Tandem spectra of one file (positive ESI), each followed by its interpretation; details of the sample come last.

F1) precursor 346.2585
peak 55.0546 / 8 = C4H7+
peak 67.0545 / 19 = C5H7+
peak 69.0702 / 8 = C5H9+
peak 71.0857 / 10 = C5H11+
peak 81.0700 / 24 = C6H9+
peak 83.0855 / 11 = C6H11+
peak 93.0699 / 18 = C7H9+
peak 95.0855 / 30 = C7H11+
peak 97.0648 / 8 = C6H9O+
peak 97.1012 / 11 = C7H13+
peak 99.0803 / 14 = C6H11O+
peak 107.0855 / 15 = C8H11+
peak 109.1011 / 25 = C8H13+
peak 111.0804 / 8 = C7H11O+
peak 119.0853 / 8 = C9H11+
peak 121.1012 / 15 = C9H13+
peak 123.0805 / 14 = C8H11O+
peak 123.1166 / 13 = C9H15+
peak 125.0960 / 18 = C8H13O+
peak 133.1012 / 9 = C10H13+
peak 135.1167 / 9 = C10H15+
peak 137.0960 / 8 = C9H13O+
peak 139.1117 / 17 = C9H15O+
peak 141.0911 / 9 = C8H13O2+
peak 153.0911 / 9 = C9H13O2+ (loss of C9H23NO3)
peak 155.1065 / 8 = C9H15O2+ (loss of C9H21NO3)
peak 163.1115 / 8 = C11H15O+ (loss of C7H21NO4)
peak 167.1068 / 9 = C10H15O2+ (loss of C8H21NO3)
peak 183.1014 / 10 = C10H15O3+ (loss of C8H21NO2)
peak 189.1116 / 8 = C9H17O4+ (loss of C9H19NO)
peak 247.2053 / 11 = C17H27O+ (loss of CH9NO4)
peak 265.2158 / 100 = C17H29O2+ (loss of CH7NO3)
peak 266.2190 / 9
peak 275.1995 / 11 = C18H27O2+ (loss of H9NO3)
peak 293.2105 / 36 = C18H29O3+ (loss of 2 H2O + NH3)
peak 311.2207 / 26 = C18H31O4+ (loss of H2O + NH3)
Assignment: C18H36NO5+; most likely C18H32O5 as [M+NH4]+. No structure assigned. Estimated probability 0.98. Elutes at 219 s.

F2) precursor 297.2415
peak 55.0547 / 15 = C4H7+
peak 57.0703 / 61 = C4H9+
peak 67.0545 / 39 = C5H7+
peak 69.0701 / 30 = C5H9+
peak 71.0857 / 15 = C5H11+
peak 79.0543 / 15 = C6H7+
peak 81.0700 / 53 = C6H9+
peak 83.0856 / 37 = C6H11+
peak 87.0441 / 33 = C4H7O2+
peak 93.0699 / 31 = C7H9+
peak 95.0855 / 61 = C7H11+
peak 97.0647 / 12 = C6H9O+
peak 97.1011 / 13 = C7H13+
peak 99.0804 / 16 = C6H11O+ (loss of C12H22O2)
peak 107.0854 / 27 = C8H11+ (loss of C10H22O3)
peak 109.0648 / 10 = C7H9O+ (loss of C11H24O2)
peak 109.1012 / 38 = C8H13+ (loss of C10H20O3)
peak 111.0804 / 19 = C7H11O+ (loss of C11H22O2)
peak 119.0856 / 11 = C9H11+ (loss of C9H22O3)
peak 121.1011 / 35 = C9H13+ (loss of C9H20O3)
peak 123.0804 / 10 = C8H11O+ (loss of C10H22O2)
peak 123.1168 / 16 = C9H15+ (loss of C9H18O3)
peak 125.0960 / 14 = C8H13O+ (loss of C10H20O2)
peak 127.1117 / 46 = C8H15O+ (loss of C10H18O2)
peak 133.0647 / 100 = C9H9O+ (loss of C9H24O2)
peak 133.1009 / 12 = C10H13+ (loss of C8H20O3)
peak 135.1168 / 30 = C10H15+ (loss of C8H18O3)
peak 137.1323 / 11 = C10H17+ (loss of C8H16O3)
peak 149.0959 / 10 = C10H13O+ (loss of C8H20O2)
peak 149.1324 / 18 = C11H17+ (loss of C7H16O3)
peak 163.1118 / 14 = C11H15O+ (loss of C7H18O2)
peak 233.2261 / 13 = C17H29+ (loss of CH2O2 + H2O)
peak 243.2105 / 11 = C18H27+ (loss of 3 H2O)
peak 261.2209 / 22 = C18H29O+ (loss of 2 H2O)
peak 279.1954 / 13
peak 279.2313 / 44 = C18H31O2+ (loss of H2O)
Assignment: Ion formula C18H33O3+; adduct and structure open. Estimated probability 1.00. Elutes at 220 s.

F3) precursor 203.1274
peak 55.0547 / 20 = C4H7+ (loss of C6H12O4)
peak 56.9653 / 3
peak 60.0448 / 13
peak 67.0545 / 10 = C5H7+ (loss of C5H12O4)
peak 68.0498 / 7
peak 69.0338 / 6 = C4H5O+ (loss of C6H14O3)
peak 69.0703 / 4
peak 79.0543 / 9 = C6H7+ (loss of C4H12O4)
peak 81.0700 / 9 = C6H9+ (loss of C4H10O4)
peak 83.0856 / 24 = C6H11+ (loss of C4H8O4)
peak 84.0446 / 6
peak 93.0700 / 10 = C7H9+ (loss of C3H10O4)
peak 95.0861 / 3
peak 96.0443 / 18
peak 97.0284 / 12 = C5H5O2+ (loss of C5H14O2)
peak 97.1012 / 84 = C7H13+ (loss of C3H6O4)
peak 98.1045 / 4
peak 105.0700 / 4
peak 107.0855 / 31 = C8H11+ (loss of C2H8O4)
peak 114.0549 / 22
peak 119.0853 / 3
peak 125.0961 / 100 = C8H13O+ (loss of C2H6O3)
peak 126.0549 / 16
peak 126.0995 / 4
peak 135.0804 / 21 = C9H11O+ (loss of CH8O3)
peak 138.0553 / 6
peak 145.1011 / 3
peak 153.0912 / 14 = C9H13O2+ (loss of CH6O2)
peak 157.1223 / 4 = C9H17O2+ (loss of CH2O2)
peak 168.0657 / 5
peak 171.0858 / 5
peak 186.0758 / 3
peak 203.1274 / 26 = precursor
Assignment: Ion formula C10H19O4+; adduct and structure open. Possibly formed in the source. Estimated probability 1.00. Elutes at 220 s.

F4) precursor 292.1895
peak 67.0545 / 4 = C5H7+
peak 71.0857 / 20 = C5H11+
peak 79.0544 / 4
peak 81.0699 / 7 = C6H9+
peak 93.0699 / 7 = C7H9+ (loss of C10H17NO3)
peak 95.0490 / 6 = C6H7O+ (loss of C11H19NO2)
peak 95.0855 / 6 = C7H11+ (loss of C10H15NO3)
peak 99.0440 / 4
peak 99.0804 / 15 = C6H11O+ (loss of C11H15NO2)
peak 105.0701 / 4
peak 107.0855 / 8 = C8H11+ (loss of C9H15NO3)
peak 108.0807 / 100 = C7H10N+ (loss of C10H16O3)
peak 109.1009 / 4 = C8H13+ (loss of C9H13NO3)
peak 119.0857 / 5 = C9H11+ (loss of C8H15NO3)
peak 121.1011 / 4 = C9H13+ (loss of C8H13NO3)
peak 122.0965 / 7 = C8H12N+ (loss of C9H14O3)
peak 123.0804 / 4 = C8H11O+ (loss of C9H15NO2)
peak 125.0960 / 4 = C8H13O+ (loss of C9H13NO2)
peak 131.0856 / 4
peak 133.1012 / 4
peak 135.0802 / 4
peak 145.1011 / 4
peak 146.0964 / 28 = C10H12N+ (loss of C7H14O3)
peak 148.1120 / 26 = C10H14N+ (loss of C7H12O3)
peak 149.0965 / 5 = C10H13O+ (loss of C7H13NO2)
peak 151.1117 / 9 = C10H15O+ (loss of C7H11NO2)
peak 160.1122 / 5 = C11H14N+ (loss of C6H12O3)
peak 163.1117 / 4
peak 174.1275 / 4 = C12H16N+ (loss of C5H10O3)
peak 194.1172 / 10 = C11H16NO2+ (loss of C6H10O)
peak 218.1900 / 6 = C15H24N+ (loss of C2H2O3)
peak 230.1901 / 27 = C16H24N+ (loss of CH2O3)
peak 246.1850 / 41 = C16H24NO+ (loss of CH2O2)
peak 274.1797 / 65 = C17H24NO2+ (loss of H2O)
peak 275.2004 / 4
peak 292.1900 / 43 = precursor
Assignment: C17H26NO3+; most likely C17H25NO3 as [M+H]+. No structure assigned. Estimated probability 0.81. Elutes at 223 s.

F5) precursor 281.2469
peak 55.0547 / 41 = C4H7+
peak 57.0704 / 50 = C4H9+
peak 67.0546 / 38 = C5H7+
peak 69.0702 / 100 = C5H9+
peak 71.0858 / 33 = C5H11+
peak 73.0286 / 21 = C3H5O2+
peak 81.0700 / 68 = C6H9+
peak 83.0856 / 79 = C6H11+ (loss of C12H22O2)
peak 87.0440 / 30 = C4H7O2+ (loss of C14H26)
peak 93.0699 / 35 = C7H9+ (loss of C11H24O2)
peak 95.0855 / 78 = C7H11+ (loss of C11H22O2)
peak 97.0644 / 19 = C6H9O+ (loss of C12H24O)
peak 97.1011 / 82 = C7H13+ (loss of C11H20O2)
peak 99.0804 / 21 = C6H11O+ (loss of C12H22O)
peak 105.0699 / 23 = C8H9+ (loss of C10H24O2)
peak 107.0855 / 30 = C8H11+ (loss of C10H22O2)
peak 109.0647 / 14 = C7H9O+ (loss of C11H24O)
peak 109.1011 / 50 = C8H13+ (loss of C10H20O2)
peak 111.0806 / 15 = C7H11O+ (loss of C11H22O)
peak 111.1167 / 37 = C8H15+ (loss of C10H18O2)
peak 119.0854 / 30 = C9H11+ (loss of C9H22O2)
peak 121.1011 / 36 = C9H13+ (loss of C9H20O2)
peak 123.0804 / 18 = C8H11O+ (loss of C10H22O)
peak 123.1168 / 24 = C9H15+ (loss of C9H18O2)
peak 133.1012 / 44 = C10H13+ (loss of C8H20O2)
peak 135.1170 / 25 = C10H15+ (loss of C8H18O2)
peak 137.0961 / 23 = C9H13O+ (loss of C9H20O)
peak 147.1167 / 37 = C11H15+ (loss of C7H18O2)
peak 149.1326 / 20 = C11H17+ (loss of C7H16O2)
peak 151.1118 / 18 = C10H15O+ (loss of C8H18O)
peak 161.1324 / 26
peak 163.1477 / 16 = C12H19+ (loss of C6H14O2)
peak 165.1273 / 20 = C11H17O+ (loss of C7H16O)
peak 175.1481 / 20
peak 245.2261 / 54 = C18H29+ (loss of 2 H2O)
peak 263.2367 / 33 = C18H31O+ (loss of H2O)
Assignment: Ion formula C18H33O2+; adduct and structure open. Class: Fatty Acyls. Estimated probability 1.00. Elutes at 224 s.

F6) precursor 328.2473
peak 55.0547 / 19 = C4H7+
peak 57.0704 / 14 = C4H9+
peak 67.0545 / 26 = C5H7+
peak 69.0702 / 22 = C5H9+
peak 71.0494 / 16 = C4H7O+
peak 73.0286 / 33 = C3H5O2+
peak 79.0543 / 17 = C6H7+
peak 81.0700 / 35 = C6H9+
peak 83.0855 / 22 = C6H11+
peak 89.0597 / 100
peak 93.0699 / 42 = C7H9+
peak 95.0489 / 13 = C6H7O+
peak 95.0855 / 37 = C7H11+
peak 97.1011 / 22 = C7H13+
peak 99.0440 / 69 = C5H7O2+
peak 99.0804 / 14 = C6H11O+
peak 105.0698 / 15 = C8H9+
peak 107.0855 / 30 = C8H11+
peak 109.1011 / 24 = C8H13+
peak 111.0803 / 18 = C7H11O+
peak 119.0855 / 18 = C9H11+
peak 121.1011 / 23 = C9H13+
peak 123.0803 / 19 = C8H11O+
peak 125.0960 / 22 = C8H13O+
peak 133.0859 / 52
peak 133.1012 / 20 = C10H13+ (loss of C8H21NO4)
peak 135.1166 / 16 = C10H15+ (loss of C8H19NO4)
peak 139.1116 / 13 = C9H15O+ (loss of C9H19NO3)
peak 147.1169 / 17 = C11H15+ (loss of C7H19NO4)
peak 149.0960 / 13 = C10H13O+ (loss of C8H21NO3)
peak 165.0910 / 13 = C10H13O2+ (loss of C8H21NO2)
peak 177.1123 / 13
peak 183.1016 / 19 = C10H15O3+ (loss of C8H19NO)
peak 275.2000 / 26 = C18H27O2+ (loss of 2 H2O + NH3)
peak 283.1743 / 27
peak 293.2104 / 15 = C18H29O3+ (loss of H2O + NH3)
Assignment: C18H34NO4+; most likely C18H30O4 as [M+NH4]+. No structure assigned. Estimated probability 0.92. Elutes at 225 s.

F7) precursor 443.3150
peak 59.0496 / 23 = C3H7O+
peak 69.0702 / 25 = C5H9+
peak 71.0494 / 47 = C4H7O+
peak 73.0286 / 81 = C3H5O2+
peak 81.0700 / 49 = C6H9+
peak 89.0597 / 63
peak 93.0699 / 49 = C7H9+
peak 95.0855 / 61 = C7H11+
peak 99.0440 / 54 = C5H7O2+
peak 105.0698 / 23 = C8H9+
peak 107.0855 / 86 = C8H11+
peak 109.1012 / 71 = C8H13+
peak 119.0855 / 30 = C9H11+
peak 121.0647 / 21 = C8H9O+
peak 121.1011 / 84 = C9H13+
peak 123.0804 / 22 = C8H11O+
peak 123.1166 / 21 = C9H15+
peak 125.0960 / 33 = C8H13O+
peak 127.1118 / 100 = C8H15O+
peak 133.0859 / 38
peak 133.1010 / 22 = C10H13+
peak 135.1167 / 44 = C10H15+
peak 145.1011 / 22 = C11H13+
peak 147.1170 / 30 = C11H15+
peak 161.1323 / 26 = C12H17+
peak 165.0910 / 21 = C10H13O2+
peak 175.1116 / 34 = C12H15O+
peak 191.1795 / 44 = C14H23+
peak 213.1275 / 23 = C15H17O+
peak 239.1264 / 23
peak 275.1634 / 26 = C17H23O3+ (loss of C11H20O)
peak 285.1851 / 24 = C19H25O2+ (loss of C9H18O2)
peak 339.2320 / 25 = C23H31O2+ (loss of C5H12O2)
peak 407.2943 / 45 = C28H39O2+ (loss of 2 H2O)
peak 425.3046 / 62 = C28H41O3+ (loss of H2O)
peak 443.3166 / 39 = precursor
Assignment: Ion formula C28H43O4+; adduct and structure open. Estimated probability 1.00. Elutes at 225 s.

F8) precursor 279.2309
peak 55.0547 / 8 = C4H7+
peak 57.0704 / 11 = C4H9+
peak 67.0545 / 71 = C5H7+
peak 69.0701 / 18 = C5H9+
peak 71.0858 / 25 = C5H11+
peak 79.0543 / 13 = C6H7+
peak 81.0700 / 100 = C6H9+ (loss of C12H22O2)
peak 83.0856 / 13 = C6H11+ (loss of C12H20O2)
peak 85.0647 / 9 = C5H9O+ (loss of C13H22O)
peak 91.0541 / 9 = C7H7+ (loss of C11H24O2)
peak 93.0699 / 25 = C7H9+ (loss of C11H22O2)
peak 95.0855 / 80 = C7H11+ (loss of C11H20O2)
peak 99.0805 / 22 = C6H11O+ (loss of C12H20O)
peak 105.0698 / 12 = C8H9+ (loss of C10H22O2)
peak 107.0854 / 26 = C8H11+ (loss of C10H20O2)
peak 109.0648 / 11 = C7H9O+ (loss of C11H22O)
peak 109.1011 / 44 = C8H13+ (loss of C10H18O2)
peak 119.0856 / 11 = C9H11+ (loss of C9H20O2)
peak 121.1012 / 26 = C9H13+ (loss of C9H18O2)
peak 123.1167 / 28 = C9H15+ (loss of C9H16O2)
peak 131.0855 / 11 = C10H11+ (loss of C8H20O2)
peak 133.1009 / 13 = C10H13+ (loss of C8H18O2)
peak 135.1166 / 20 = C10H15+ (loss of C8H16O2)
peak 137.1325 / 15 = C10H17+ (loss of C8H14O2)
peak 145.1011 / 12 = C11H13+ (loss of C7H18O2)
peak 147.1167 / 16 = C11H15+ (loss of C7H16O2)
peak 149.0961 / 11 = C10H13O+ (loss of C8H18O)
peak 149.1324 / 10 = C11H17+ (loss of C7H14O2)
peak 151.1118 / 17 = C10H15O+ (loss of C8H16O)
peak 159.1167 / 9
peak 163.1116 / 26 = C11H15O+ (loss of C7H16O)
peak 173.1326 / 10
peak 243.2104 / 9 = C18H27+ (loss of 2 H2O)
peak 261.1857 / 8
peak 261.2203 / 10 = C18H29O+ (loss of H2O)
peak 279.2315 / 55 = precursor
Assignment: Ion formula C18H31O2+; adduct and structure open. Class: Fatty Acyls. Estimated probability 1.00. Elutes at 226 s.

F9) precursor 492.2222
peak 59.0496 / 35 = C3H7O+
peak 89.0597 / 10 = C4H9O2+
peak 105.0334 / 31 = C7H5O+
peak 117.0909 / 21 = C6H13O2+
peak 149.0234 / 28 = C8H5O3+
peak 149.0597 / 100 = C9H9O2+
peak 150.0632 / 4
peak 163.0753 / 73 = C10H11O2+
peak 193.0858 / 20 = C11H13O3+
Assignment: C25H34NO9+; most likely C25H30O9 as [M+NH4]+. No structure assigned. Class: Benzene and substituted derivatives. Estimated probability 0.98. Elutes at 227 s.

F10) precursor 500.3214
peak 81.0699 / 9 = C6H9+
peak 93.0698 / 11 = C7H9+
peak 95.0854 / 11 = C7H11+
peak 99.0440 / 13 = C5H7O2+
peak 101.0597 / 9 = C5H9O2+
peak 107.0854 / 13 = C8H11+
peak 109.0648 / 8 = C7H9O+
peak 109.1012 / 14 = C8H13+
peak 111.0803 / 11 = C7H11O+
peak 119.0854 / 9 = C9H11+
peak 121.1011 / 10 = C9H13+
peak 123.0803 / 10 = C8H11O+
peak 125.0596 / 11 = C7H9O2+
peak 125.0960 / 23 = C8H13O+
peak 133.1010 / 20 = C10H13+
peak 135.0804 / 9 = C9H11O+
peak 137.0960 / 8 = C9H13O+
peak 139.0753 / 9 = C8H11O2+
peak 139.1117 / 10 = C9H15O+
peak 145.1011 / 12 = C11H13+
peak 149.0961 / 20 = C10H13O+
peak 151.0755 / 7 = C9H11O2+
peak 151.1117 / 23 = C10H15O+
peak 153.0910 / 31 = C9H13O2+
peak 155.1071 / 8 = C9H15O2+
peak 165.0911 / 25 = C10H13O2+
peak 167.1067 / 39 = C10H15O2+
peak 169.0861 / 8 = C9H13O3+
peak 177.0909 / 10 = C11H13O2+
peak 183.1015 / 100 = C10H15O3+
peak 195.1015 / 74 = C11H15O3+
peak 209.1171 / 11 = C12H17O3+
peak 213.1120 / 26 = C11H17O4+
peak 259.1692 / 14 = C17H23O2+
peak 277.1794 / 37 = C17H25O3+
peak 295.1896 / 59 = C17H27O4+
Assignment: C26H46NO8+; most likely C26H42O8 as [M+NH4]+. No structure assigned. Estimated probability 0.95. Elutes at 228 s.

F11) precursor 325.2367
peak 55.0547 / 20 = C4H7+
peak 67.0545 / 30 = C5H7+
peak 69.0701 / 16 = C5H9+
peak 71.0858 / 62 = C5H11+
peak 79.0543 / 15 = C6H7+
peak 81.0700 / 38 = C6H9+
peak 83.0856 / 21 = C6H11+
peak 87.0440 / 16 = C4H7O2+
peak 91.0542 / 15 = C7H7+
peak 93.0699 / 33 = C7H9+
peak 95.0491 / 22 = C6H7O+
peak 95.0855 / 48 = C7H11+
peak 97.0647 / 16 = C6H9O+
peak 97.1012 / 21 = C7H13+
peak 99.0804 / 61 = C6H11O+
peak 107.0855 / 30 = C8H11+
peak 109.1012 / 45 = C8H13+
peak 119.0855 / 21 = C9H11+
peak 121.1011 / 23 = C9H13+
peak 123.0804 / 16 = C8H11O+
peak 125.0961 / 35 = C8H13O+
peak 133.1011 / 25 = C10H13+ (loss of C9H20O4)
peak 137.0961 / 26 = C9H13O+ (loss of C10H20O3)
peak 139.1117 / 31 = C9H15O+ (loss of C10H18O3)
peak 145.1012 / 15 = C11H13+ (loss of C8H20O4)
peak 151.1117 / 42 = C10H15O+ (loss of C9H18O3)
peak 153.0911 / 15 = C9H13O2+ (loss of C10H20O2)
peak 155.1065 / 26 = C9H15O2+ (loss of C10H18O2)
peak 161.0961 / 16 = C11H13O+ (loss of C8H20O3)
peak 163.1118 / 23 = C11H15O+ (loss of C8H18O3)
peak 177.1275 / 20 = C12H17O+ (loss of C7H16O3)
peak 275.1999 / 40 = C18H27O2+ (loss of CH6O2)
peak 293.2104 / 100 = C18H29O3+ (loss of CH4O)
peak 307.1896 / 14
peak 307.2264 / 26 = C19H31O3+ (loss of H2O)
peak 325.2351 / 36 = precursor
Assignment: Ion formula C19H33O4+; adduct and structure open. Estimated probability 1.00. Elutes at 228 s.

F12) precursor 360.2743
peak 55.0547 / 19 = C4H7+
peak 59.0496 / 30 = C3H7O+
peak 67.0545 / 36 = C5H7+
peak 71.0858 / 34 = C5H11+
peak 81.0336 / 26 = C5H5O+
peak 81.0700 / 39 = C6H9+
peak 83.0856 / 31 = C6H11+
peak 93.0698 / 34 = C7H9+
peak 95.0491 / 18 = C6H7O+
peak 95.0855 / 49 = C7H11+
peak 97.1012 / 37 = C7H13+
peak 99.0804 / 39 = C6H11O+
peak 107.0856 / 29 = C8H11+
peak 109.1012 / 67 = C8H13+
peak 111.0804 / 22 = C7H11O+
peak 119.0856 / 23 = C9H11+
peak 121.1012 / 21 = C9H13+
peak 125.0961 / 58 = C8H13O+
peak 133.1013 / 20 = C10H13+
peak 137.0960 / 27 = C9H13O+
peak 139.1118 / 29 = C9H15O+
peak 151.1119 / 19 = C10H15O+
peak 155.1066 / 69 = C9H15O2+
peak 157.1224 / 33 = C9H17O2+
peak 163.0756 / 19 = C10H11O2+ (loss of C9H27NO3)
peak 163.1117 / 25 = C11H15O+ (loss of C8H23NO4)
peak 173.1174 / 93 = C9H17O3+ (loss of C10H21NO2)
peak 187.1329 / 47 = C10H19O3+ (loss of C9H19NO2)
peak 189.1119 / 40 = C9H17O4+ (loss of C10H21NO)
peak 193.1224 / 69 = C12H17O2+ (loss of C7H21NO3)
peak 211.1327 / 40
peak 225.1484 / 31
peak 275.2003 / 34 = C18H27O2+ (loss of CH11NO3)
peak 293.2104 / 100 = C18H29O3+ (loss of CH9NO2)
peak 307.2255 / 31 = C19H31O3+ (loss of 2 H2O + NH3)
peak 325.2366 / 43 = C19H33O4+ (loss of H2O + NH3)
Assignment: C19H38NO5+; most likely C19H34O5 as [M+NH4]+. No structure assigned. Class: Fatty Acyls. Estimated probability 0.98. Elutes at 228 s.

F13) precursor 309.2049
peak 57.0708 / 16
peak 67.0545 / 19 = C5H7+
peak 69.0701 / 13 = C5H9+
peak 71.0857 / 34
peak 79.0543 / 16 = C6H7+
peak 81.0699 / 30 = C6H9+
peak 85.0648 / 23 = C5H9O+
peak 93.0698 / 25 = C7H9+
peak 95.0490 / 13 = C6H7O+
peak 95.0853 / 31 = C7H11+
peak 97.1011 / 12 = C7H13+
peak 99.0803 / 34 = C6H11O+
peak 105.0698 / 16 = C8H9+
peak 107.0854 / 25 = C8H11+
peak 109.0647 / 14 = C7H9O+
peak 109.1010 / 22 = C8H13+
peak 119.0852 / 16 = C9H11+ (loss of C9H18O4)
peak 121.1011 / 17 = C9H13+ (loss of C9H16O4)
peak 123.0803 / 30 = C8H11O+ (loss of C10H18O3)
peak 125.0957 / 18 = C8H13O+ (loss of C10H16O3)
peak 131.0857 / 16 = C10H11+ (loss of C8H18O4)
peak 133.1011 / 17 = C10H13+ (loss of C8H16O4)
peak 135.0800 / 17 = C9H11O+ (loss of C9H18O3)
peak 137.0960 / 19 = C9H13O+ (loss of C9H16O3)
peak 145.1012 / 13 = C11H13+ (loss of C7H16O4)
peak 147.1167 / 13 = C11H15+ (loss of C7H14O4)
peak 149.0961 / 14 = C10H13O+ (loss of C8H16O3)
peak 163.1120 / 14 = C11H15O+ (loss of C7H14O3)
peak 165.0909 / 17 = C10H13O2+ (loss of C8H16O2)
peak 175.1119 / 13 = C12H15O+ (loss of C6H14O3)
peak 193.1221 / 19
peak 207.1384 / 16
peak 245.1899 / 12 = C17H25O+ (loss of CH2O2 + H2O)
peak 273.1864 / 27
peak 291.1944 / 100 = C18H27O3+ (loss of H2O)
peak 309.2035 / 39 = precursor
Assignment: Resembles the [M+H-2H2O]+ spectrum of FA 18:2;O3 (m/z 293.2111); the precursor differs by +O. (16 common, 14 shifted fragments) Ion formula C18H29O4+. The link is tentative. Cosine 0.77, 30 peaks. Elutes at 233 s.

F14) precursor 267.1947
peak 55.0182 / 17 = C3H3O+
peak 55.0547 / 16 = C4H7+
peak 57.0702 / 12 = C4H9+
peak 67.0545 / 12 = C5H7+
peak 69.0701 / 16 = C5H9+ (loss of C11H18O3)
peak 71.0858 / 10 = C5H11+ (loss of C11H16O3)
peak 73.0286 / 87 = C3H5O2+ (loss of C13H22O)
peak 79.0543 / 11 = C6H7+ (loss of C10H20O3)
peak 81.0700 / 25 = C6H9+ (loss of C10H18O3)
peak 83.0491 / 9 = C5H7O+ (loss of C11H20O2)
peak 83.0855 / 14 = C6H11+ (loss of C10H16O3)
peak 89.0597 / 91
peak 93.0698 / 13 = C7H9+ (loss of C9H18O3)
peak 95.0855 / 26 = C7H11+ (loss of C9H16O3)
peak 97.1012 / 12 = C7H13+ (loss of C9H14O3)
peak 99.0440 / 18 = C5H7O2+ (loss of C11H20O)
peak 105.0699 / 11 = C8H9+ (loss of C8H18O3)
peak 107.0855 / 40 = C8H11+ (loss of C8H16O3)
peak 109.0649 / 9 = C7H9O+ (loss of C9H18O2)
peak 109.1011 / 14 = C8H13+ (loss of C8H14O3)
peak 119.0856 / 11 = C9H11+ (loss of C7H16O3)
peak 121.1011 / 20 = C9H13+ (loss of C7H14O3)
peak 123.0802 / 12 = C8H11O+ (loss of C8H16O2)
peak 123.1167 / 10 = C9H15+ (loss of C7H12O3)
peak 125.0960 / 100 = C8H13O+ (loss of C8H14O2)
peak 133.0859 / 40
peak 133.1009 / 17 = C10H13+ (loss of C6H14O3)
peak 135.1165 / 10 = C10H15+ (loss of C6H12O3)
peak 147.1166 / 15 = C11H15+ (loss of C5H12O3)
peak 150.1277 / 19
peak 191.1065 / 9
peak 209.1168 / 27 = C12H17O3+ (loss of C4H10)
peak 217.1956 / 9
peak 231.1380 / 9
peak 249.1482 / 13
peak 249.1851 / 12 = C16H25O2+ (loss of H2O)
Assignment: Ion formula C16H27O3+; adduct and structure open. Estimated probability 0.99. Elutes at 233 s.

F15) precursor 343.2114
peak 55.0546 / 17 = C4H7+
peak 67.0545 / 42 = C5H7+
peak 69.0701 / 12 = C5H9+
peak 71.0494 / 13 = C4H7O+
peak 71.0857 / 59 = C5H11+
peak 79.0543 / 18 = C6H7+
peak 81.0700 / 36 = C6H9+
peak 83.0855 / 18 = C6H11+
peak 87.0441 / 25 = C4H7O2+
peak 89.0597 / 40 = C4H9O2+
peak 93.0698 / 40 = C7H9+
peak 95.0490 / 16 = C6H7O+
peak 95.0855 / 91 = C7H11+
peak 97.1012 / 41 = C7H13+
peak 99.0439 / 19 = C5H7O2+
peak 99.0804 / 82 = C6H11O+
peak 105.0335 / 15 = C7H5O+
peak 107.0854 / 29 = C8H11+
peak 109.1012 / 100 = C8H13+
peak 119.0854 / 25 = C9H11+
peak 121.1012 / 36 = C9H13+
peak 123.0804 / 14 = C8H11O+
peak 125.0960 / 63 = C8H13O+
peak 133.0859 / 30 = C6H13O3+
peak 135.1167 / 25 = C10H15+
peak 137.0961 / 52 = C9H13O+
peak 145.1012 / 18 = C11H13+ (loss of C7H18O6)
peak 153.0909 / 15 = C9H13O2+ (loss of C9H18O4)
peak 155.1066 / 65 = C9H15O2+ (loss of C9H16O4)
peak 163.0754 / 24 = C10H11O2+ (loss of C8H20O4)
peak 163.1116 / 35 = C11H15O+ (loss of C7H16O5)
peak 171.1017 / 20 = C9H15O3+ (loss of C9H16O3)
peak 189.1120 / 75 = C9H17O4+ (loss of C9H14O2)
peak 193.1224 / 12 = C12H17O2+ (loss of C6H14O4)
peak 227.1278 / 33 = C12H19O4+ (loss of C6H12O2)
peak 325.2010 / 13 = C18H29O5+ (loss of H2O)
Assignment: Ion formula C18H31O6+; adduct and structure open. Estimated probability 0.96. Elutes at 233 s.

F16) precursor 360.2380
peak 55.0546 / 16 = C4H7+
peak 67.0545 / 24 = C5H7+
peak 71.0857 / 30 = C5H11+
peak 79.0543 / 17 = C6H7+
peak 81.0700 / 35 = C6H9+
peak 83.0855 / 19 = C6H11+
peak 93.0698 / 24 = C7H9+
peak 95.0855 / 58 = C7H11+
peak 97.1011 / 27 = C7H13+
peak 99.0438 / 15 = C5H7O2+
peak 99.0803 / 51 = C6H11O+
peak 105.0697 / 14 = C8H9+
peak 107.0854 / 27 = C8H11+
peak 109.1012 / 37 = C8H13+
peak 119.0854 / 16 = C9H11+
peak 121.1012 / 25 = C9H13+
peak 123.0803 / 100 = C8H11O+
peak 125.0960 / 51 = C8H13O+
peak 133.1010 / 15 = C10H13+
peak 137.0955 / 15 = C9H13O+
peak 141.0908 / 58 = C8H13O2+
peak 149.0958 / 16 = C10H13O+
peak 151.0752 / 34 = C9H11O2+
peak 153.0909 / 21 = C9H13O2+
peak 155.1067 / 24 = C9H15O2+
peak 163.0752 / 27 = C10H11O2+ (loss of C8H23NO4)
peak 169.0860 / 18 = C9H13O3+ (loss of C9H21NO3)
peak 187.0963 / 43 = C9H15O4+ (loss of C9H19NO2)
peak 189.1116 / 34 = C9H17O4+ (loss of C9H17NO2)
peak 193.1225 / 32 = C12H17O2+ (loss of C6H17NO4)
peak 203.1274 / 16 = C10H19O4+ (loss of C8H15NO2)
peak 225.1479 / 19 = C13H21O3+ (loss of C5H13NO3)
peak 227.1279 / 16 = C12H19O4+ (loss of C6H15NO2)
peak 325.2006 / 24 = C18H29O5+ (loss of H2O + NH3)
peak 329.1952 / 42 = C17H29O6+ (loss of CH5N)
peak 343.2118 / 19 = C18H31O6+ (loss of NH3)
Assignment: Ion formula C18H34NO6+; adduct and structure open. Estimated probability 0.99. Elutes at 234 s.

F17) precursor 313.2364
peak 55.0547 / 10 = C4H7+
peak 57.0703 / 37 = C4H9+
peak 67.0545 / 18 = C5H7+
peak 69.0701 / 13 = C5H9+
peak 71.0493 / 7 = C4H7O+
peak 71.0858 / 10 = C5H11+
peak 79.0543 / 10 = C6H7+
peak 81.0700 / 26 = C6H9+
peak 83.0856 / 21 = C6H11+
peak 91.0542 / 10 = C7H7+
peak 93.0699 / 15 = C7H9+
peak 95.0855 / 25 = C7H11+
peak 97.1012 / 13 = C7H13+
peak 105.0698 / 9 = C8H9+
peak 107.0855 / 19 = C8H11+
peak 109.1012 / 18 = C8H13+
peak 111.0803 / 8 = C7H11O+
peak 113.0960 / 9 = C7H13O+
peak 119.0856 / 14 = C9H11+ (loss of C9H22O4)
peak 121.1011 / 17 = C9H13+ (loss of C9H20O4)
peak 123.0804 / 7 = C8H11O+ (loss of C10H22O3)
peak 123.1168 / 9 = C9H15+ (loss of C9H18O4)
peak 125.0959 / 20 = C8H13O+ (loss of C10H20O3)
peak 127.1117 / 27 = C8H15O+ (loss of C10H18O3)
peak 133.1010 / 17 = C10H13+ (loss of C8H20O4)
peak 135.1168 / 8 = C10H15+ (loss of C8H18O4)
peak 137.0961 / 7 = C9H13O+ (loss of C9H20O3)
peak 147.1167 / 13 = C11H15+ (loss of C7H18O4)
peak 151.1117 / 10 = C10H15O+ (loss of C8H18O3)
peak 165.1273 / 9 = C11H17O+ (loss of C7H16O3)
peak 179.1429 / 42 = C12H19O+ (loss of C6H14O3)
peak 231.2106 / 9 = C17H27+ (loss of CH6O4)
peak 249.2208 / 8 = C17H29O+ (loss of CH2O2 + H2O)
peak 277.2155 / 51 = C18H29O2+ (loss of 2 H2O)
peak 295.2259 / 100 = C18H31O3+ (loss of H2O)
peak 296.2285 / 8
Assignment: Ion formula C18H33O4+; adduct and structure open. Estimated probability 1.00. Elutes at 235 s.

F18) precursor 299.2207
peak 55.0546 / 3
peak 67.0545 / 8 = C5H7+
peak 69.0701 / 4
peak 71.0857 / 18 = C5H11+
peak 79.0544 / 4 = C6H7+
peak 81.0700 / 8 = C6H9+
peak 83.0856 / 5 = C6H11+
peak 87.0440 / 9 = C4H7O2+
peak 89.0597 / 12
peak 91.0541 / 3
peak 93.0699 / 7 = C7H9+
peak 95.0491 / 5 = C6H7O+
peak 95.0855 / 13 = C7H11+
peak 97.1011 / 5 = C7H13+
peak 99.0804 / 16 = C6H11O+
peak 107.0855 / 5 = C8H11+ (loss of C9H20O4)
peak 109.1011 / 10 = C8H13+ (loss of C9H18O4)
peak 119.0855 / 5 = C9H11+ (loss of C8H20O4)
peak 121.1012 / 4 = C9H13+ (loss of C8H18O4)
peak 125.0961 / 4
peak 133.0859 / 6
peak 133.1009 / 3
peak 135.1167 / 4
peak 137.0960 / 9 = C9H13O+ (loss of C8H18O3)
peak 147.1167 / 5 = C11H15+ (loss of C6H16O4)
peak 151.1117 / 21 = C10H15O+ (loss of C7H16O3)
peak 155.1062 / 4 = C9H15O2+ (loss of C8H16O2)
peak 165.1273 / 4 = C11H17O+ (loss of C6H14O3)
peak 263.2001 / 51 = C17H27O2+ (loss of 2 H2O)
peak 264.2032 / 4
peak 280.2325 / 3
peak 281.2105 / 100 = C17H29O3+ (loss of H2O)
peak 282.2139 / 9
peak 283.1733 / 3
Assignment: C17H31O4+; most likely C17H30O4 as [M+H]+. No structure assigned. Estimated probability 0.85. Elutes at 236 s.

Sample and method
Source given for the study: environmental samples
Mass spectrometer: Q Exactive
Preparation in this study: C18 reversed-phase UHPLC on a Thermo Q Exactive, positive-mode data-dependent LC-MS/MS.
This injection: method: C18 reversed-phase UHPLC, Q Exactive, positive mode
Project: EMP 500 Metabolomics
Repository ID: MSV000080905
